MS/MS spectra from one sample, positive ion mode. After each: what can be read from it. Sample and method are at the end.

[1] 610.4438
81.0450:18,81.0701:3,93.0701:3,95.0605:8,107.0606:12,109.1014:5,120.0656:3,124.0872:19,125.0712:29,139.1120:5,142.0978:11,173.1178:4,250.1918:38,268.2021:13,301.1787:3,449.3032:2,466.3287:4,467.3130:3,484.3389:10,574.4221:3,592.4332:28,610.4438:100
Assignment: Best ion formula, uncertain: C33H60N3O7+. (p = 0.79). tR 9.7 min.
Fragment ions: 81.0450 C4H5N2+ | 81.0701 C6H9+ | 93.0701 C7H9+ | 95.0605 C5H7N2+ | 107.0606 C6H7N2+ | 109.1014 C8H13+ | 120.0656 C4H10NO3+ | 124.0872 C6H10N3+ | 125.0712 C6H9N2O+ | 139.1120 C9H15O+ | 142.0978 C6H12N3O+ | 173.1178 C9H17O3+ | 250.1918 C14H24N3O+ | 268.2021 C14H26N3O2+ | 449.3032 C25H41N2O5+ | 466.3287 C25H44N3O5+ | 467.3130 C25H43N2O6+ | 484.3389 C25H46N3O6+ | 574.4221 C33H56N3O5+ (2 H2O lost) | 592.4332 C33H58N3O6+ (H2O lost) | 610.4438 C33H60N3O7+ (precursor)

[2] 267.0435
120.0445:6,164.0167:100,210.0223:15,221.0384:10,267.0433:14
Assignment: C11H11N2O4S+; most likely C11H10N2O4S as [M+H]+. No structure assigned. (p = 0.98). tR 9.8 min.
Fragment ions: 120.0445 C7H6NO+ | 164.0167 C8H6NOS+ | 210.0223 C9H8NO3S+ (C2H3NO lost) | 221.0384 C10H9N2O2S+ (CH2O2 lost) | 267.0433 C11H11N2O4S+ (precursor)

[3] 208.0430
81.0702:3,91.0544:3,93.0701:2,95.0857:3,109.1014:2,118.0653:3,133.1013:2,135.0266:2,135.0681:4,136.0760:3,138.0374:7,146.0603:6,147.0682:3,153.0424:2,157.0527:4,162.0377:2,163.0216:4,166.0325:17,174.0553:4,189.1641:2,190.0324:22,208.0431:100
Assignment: Best ion formula, uncertain: C10H10NO2S+. (p = 0.87). tR 9.8 min.
Fragment ions: 91.0544 C7H7+ | 93.0701 C7H9+ | 118.0653 C8H8N+ (C2H2O2S lost) | 135.0266 C8H7S+ (C2H3NO2 lost) | 135.0681 C8H9NO+• | 136.0760 C8H10NO+ (C2OS lost) | 138.0374 C7H8NS+ (C3H2O2 lost) | 146.0603 C9H8NO+ (CH2OS lost) | 147.0682 C9H9NO+• | 157.0527 C10H7NO+• | 162.0377 C9H8NS+ (CH2O2 lost) | 163.0216 C9H7OS+ (CH3NO lost) | 166.0325 C8H8NOS+ (C2H2O lost) | 174.0553 C10H8NO2+ (H2S lost) | 190.0324 C10H8NOS+ (H2O lost) | 208.0431 C10H10NO2S+ (precursor)

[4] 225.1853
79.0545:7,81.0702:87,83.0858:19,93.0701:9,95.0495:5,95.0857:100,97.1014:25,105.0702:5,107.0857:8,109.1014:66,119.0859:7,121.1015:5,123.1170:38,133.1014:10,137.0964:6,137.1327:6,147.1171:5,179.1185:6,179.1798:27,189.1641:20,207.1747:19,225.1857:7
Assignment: Level 3: related to FA 20:2, with -C6H12 (-84.0939 Da). That gives C14H24O2 ([M+H]+). Reads as C6H12 fewer (shorter chain). The link is tentative. tR 9.8 min.
Fragment ions: 79.0545 C6H7+ | 81.0702 C6H9+ | 83.0858 C6H11+ | 93.0701 C7H9+ | 95.0857 C7H11+ | 97.1014 C7H13+ | 105.0702 C8H9+ | 107.0857 C8H11+ | 109.1014 C8H13+ | 119.0859 C9H11+ | 121.1015 C9H13+ | 123.1170 C9H15+ | 137.0964 C9H13O+ (C5H12O lost) | 137.1327 C10H17+ (C4H8O2 lost) | 147.1171 C11H15+ (C3H10O2 lost) | 189.1641 C14H21+ (2 H2O lost) | 207.1747 C14H23O+ (H2O lost) | 225.1857 C14H25O2+ (precursor)

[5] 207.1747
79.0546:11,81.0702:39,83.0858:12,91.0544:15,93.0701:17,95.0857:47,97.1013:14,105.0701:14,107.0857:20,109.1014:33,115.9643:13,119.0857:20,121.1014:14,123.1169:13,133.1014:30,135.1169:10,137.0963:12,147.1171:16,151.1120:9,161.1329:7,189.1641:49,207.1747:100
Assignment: Composition C14H23O+; not identified further. (p = 1.00) Possibly an in-source product of scan 4. tR 9.8 min.
Fragment ions: 79.0546 C6H7+ | 81.0702 C6H9+ | 83.0858 C6H11+ | 91.0544 C7H7+ | 93.0701 C7H9+ | 95.0857 C7H11+ | 97.1013 C7H13+ | 105.0701 C8H9+ | 107.0857 C8H11+ | 109.1014 C8H13+ (C6H10O lost) | 119.0857 C9H11+ (C5H12O lost) | 121.1014 C9H13+ (C5H10O lost) | 123.1169 C9H15+ (C5H8O lost) | 133.1014 C10H13+ (C4H10O lost) | 135.1169 C10H15+ (C4H8O lost) | 137.0963 C9H13O+ (C5H10 lost) | 147.1171 C11H15+ (C3H8O lost) | 151.1120 C10H15O+ (C4H8 lost) | 161.1329 C12H17+ (C2H6O lost) | 189.1641 C14H21+ (H2O lost) | 207.1747 C14H23O+ (precursor)

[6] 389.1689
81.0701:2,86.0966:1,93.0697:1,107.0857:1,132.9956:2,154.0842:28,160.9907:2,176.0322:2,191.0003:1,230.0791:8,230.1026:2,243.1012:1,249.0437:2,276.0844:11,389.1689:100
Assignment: C18H26N2NaO6+; most likely C18H26N2O6 as [M+Na]+. No structure assigned. Likely class: Carboxylic acids and derivatives. (p = 0.96). tR 9.9 min.
Fragment ions: 81.0701 C6H9+ | 86.0966 C5H12N+ | 93.0697 C7H9+ | 107.0857 C8H11+ | 154.0842 C6H13NNaO2+ | 176.0322 C7H7NNaO3+ | 230.0791 C11H13NNaO3+ | 230.1026 C10H16NO5+ | 243.1012 C15H15O3+ | 276.0844 C12H15NNaO5+ | 389.1689 C18H26N2NaO6+ (precursor)

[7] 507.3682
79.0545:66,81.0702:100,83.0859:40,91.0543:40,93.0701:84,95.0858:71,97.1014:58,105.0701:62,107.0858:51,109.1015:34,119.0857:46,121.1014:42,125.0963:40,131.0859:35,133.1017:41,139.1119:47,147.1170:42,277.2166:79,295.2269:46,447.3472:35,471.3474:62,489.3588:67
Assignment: Formula only (level 4): ion C30H51O6+; adduct uncertain. tR 9.9 min.
Fragment ions: 79.0545 C6H7+ | 81.0702 C6H9+ | 83.0859 C6H11+ | 91.0543 C7H7+ | 93.0701 C7H9+ | 95.0858 C7H11+ | 97.1014 C7H13+ | 105.0701 C8H9+ | 107.0858 C8H11+ | 109.1015 C8H13+ | 119.0857 C9H11+ | 121.1014 C9H13+ | 125.0963 C8H13O+ | 131.0859 C10H11+ | 133.1017 C10H13+ | 139.1119 C9H15O+ | 147.1170 C11H15+ | 277.2166 C18H29O2+ | 295.2269 C18H31O3+ | 447.3472 C28H47O4+ (C2H4O2 lost) | 471.3474 C30H47O4+ (2 H2O lost) | 489.3588 C30H49O5+ (H2O lost)

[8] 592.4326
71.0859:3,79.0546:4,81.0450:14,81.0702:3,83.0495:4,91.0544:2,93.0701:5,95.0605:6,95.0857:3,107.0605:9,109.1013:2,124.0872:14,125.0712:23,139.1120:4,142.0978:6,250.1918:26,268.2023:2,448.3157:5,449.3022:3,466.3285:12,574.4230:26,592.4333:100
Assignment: C33H58N3O6+; most likely C33H57N3O6 as [M+H]+. No structure assigned. (p = 0.93). tR 10.0 min.
Fragment ions: 71.0859 C5H11+ | 79.0546 C6H7+ | 81.0450 C4H5N2+ | 81.0702 C6H9+ | 91.0544 C7H7+ | 93.0701 C7H9+ | 95.0605 C5H7N2+ | 95.0857 C7H11+ | 107.0605 C6H7N2+ | 109.1013 C8H13+ | 124.0872 C6H10N3+ | 125.0712 C6H9N2O+ | 139.1120 C9H15O+ | 142.0978 C6H12N3O+ | 250.1918 C14H24N3O+ | 268.2023 C14H26N3O2+ | 448.3157 C25H42N3O4+ | 449.3022 C25H41N2O5+ | 466.3285 C25H44N3O5+ | 574.4230 C33H56N3O5+ (H2O lost) | 592.4333 C33H58N3O6+ (precursor)

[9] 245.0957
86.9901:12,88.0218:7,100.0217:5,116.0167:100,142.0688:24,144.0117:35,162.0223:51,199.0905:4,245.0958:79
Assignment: C10H17N2O3S+; most likely C10H16N2O3S as [M+H]+. No structure assigned. (p = 0.87). tR 10.1 min.
Fragment ions: 86.9901 C3H3OS+ | 88.0218 C3H6NS+ | 100.0217 C4H6NS+ | 116.0167 C4H6NOS+ | 142.0688 C7H12NS+ | 144.0117 C5H6NO2S+ | 162.0223 C5H8NO3S+ (C5H9N lost) | 199.0905 C9H15N2OS+ (CH2O2 lost) | 245.0958 C10H17N2O3S+ (precursor)

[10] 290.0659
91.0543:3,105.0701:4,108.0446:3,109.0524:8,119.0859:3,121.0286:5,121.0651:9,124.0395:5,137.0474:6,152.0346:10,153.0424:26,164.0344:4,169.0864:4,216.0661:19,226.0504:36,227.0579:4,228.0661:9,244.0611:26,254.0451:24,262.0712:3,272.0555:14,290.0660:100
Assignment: C14H12NO6+; most likely C14H11NO6 as [M+H]+. No structure assigned. (p = 0.96). tR 10.1 min.
Fragment ions: 91.0543 C7H7+ | 105.0701 C8H9+ | 108.0446 C6H6NO+ | 109.0524 C6H7NO+• | 121.0286 C7H5O2+ | 121.0651 C8H9O+ | 124.0395 C6H6NO2+ | 137.0474 C7H7NO2+• | 152.0346 C7H6NO3+ | 153.0424 C7H7NO3+• | 164.0344 C8H6NO3+ | 216.0661 C12H10NO3+ (C2H2O3 lost) | 226.0504 C13H8NO3+ (CH2O2 + H2O lost) | 228.0661 C13H10NO3+ (CH2O3 lost) | 244.0611 C13H10NO4+ (CH2O2 lost) | 254.0451 C14H8NO4+ (2 H2O lost) | 262.0712 C13H12NO5+ (CO lost) | 272.0555 C14H10NO5+ (H2O lost) | 290.0660 C14H12NO6+ (precursor)
Structure candidates for C14H11NO6 [M+H]+, most likely first: 3-(5-carboxy-2-hydroxyanilino)-4-hydroxybenzoic acid, O=C(O)c1ccc(O)c(Nc2cc(C(=O)O)ccc2O)c1 (0.36) | something else (0.64)

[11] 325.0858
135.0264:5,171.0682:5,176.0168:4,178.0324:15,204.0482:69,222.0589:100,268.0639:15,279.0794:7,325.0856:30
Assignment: Composition C14H17N2O5S+; not identified further. (p = 0.96). tR 10.1 min.
Fragment ions: 135.0264 C8H7S+ | 176.0168 C9H6NOS+ | 178.0324 C9H8NOS+ | 204.0482 C11H10NOS+ | 222.0589 C11H12NO2S+ | 268.0639 C12H14NO4S+ (C2H3NO lost) | 279.0794 C13H15N2O3S+ (CH2O2 lost) | 325.0856 C14H17N2O5S+ (precursor)

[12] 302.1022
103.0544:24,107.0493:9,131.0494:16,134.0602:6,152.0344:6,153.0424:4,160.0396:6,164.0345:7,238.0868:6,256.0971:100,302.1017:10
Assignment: C16H16NO5+; most likely C16H15NO5 as [M+H]+. No structure assigned. (p = 0.99). tR 10.1 min.
Fragment ions: 103.0544 C8H7+ | 107.0493 C7H7O+ | 131.0494 C9H7O+ | 134.0602 C8H8NO+ | 152.0344 C7H6NO3+ | 160.0396 C9H6NO2+ | 164.0345 C8H6NO3+ | 238.0868 C15H12NO2+ (CH2O2 + H2O lost) | 256.0971 C15H14NO3+ (CH2O2 lost) | 302.1017 C16H16NO5+ (precursor)
Structure candidates for C16H15NO5 [M+H]+, most likely first: O=C(O)c1ccc(O)c(NC(Cc2ccccc2)C(=O)O)c1 (0.14) | something else (0.86)

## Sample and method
Sample origin: Solanum lycopersicum
Instrument: Q Exactive
Preparation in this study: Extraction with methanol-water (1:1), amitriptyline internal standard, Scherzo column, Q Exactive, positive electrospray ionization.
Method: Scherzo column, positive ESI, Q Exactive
Extract: methanol-water (1:1)
Material: Endocarp
Dataset: Tomato Endophyte Positive Mode
Accession: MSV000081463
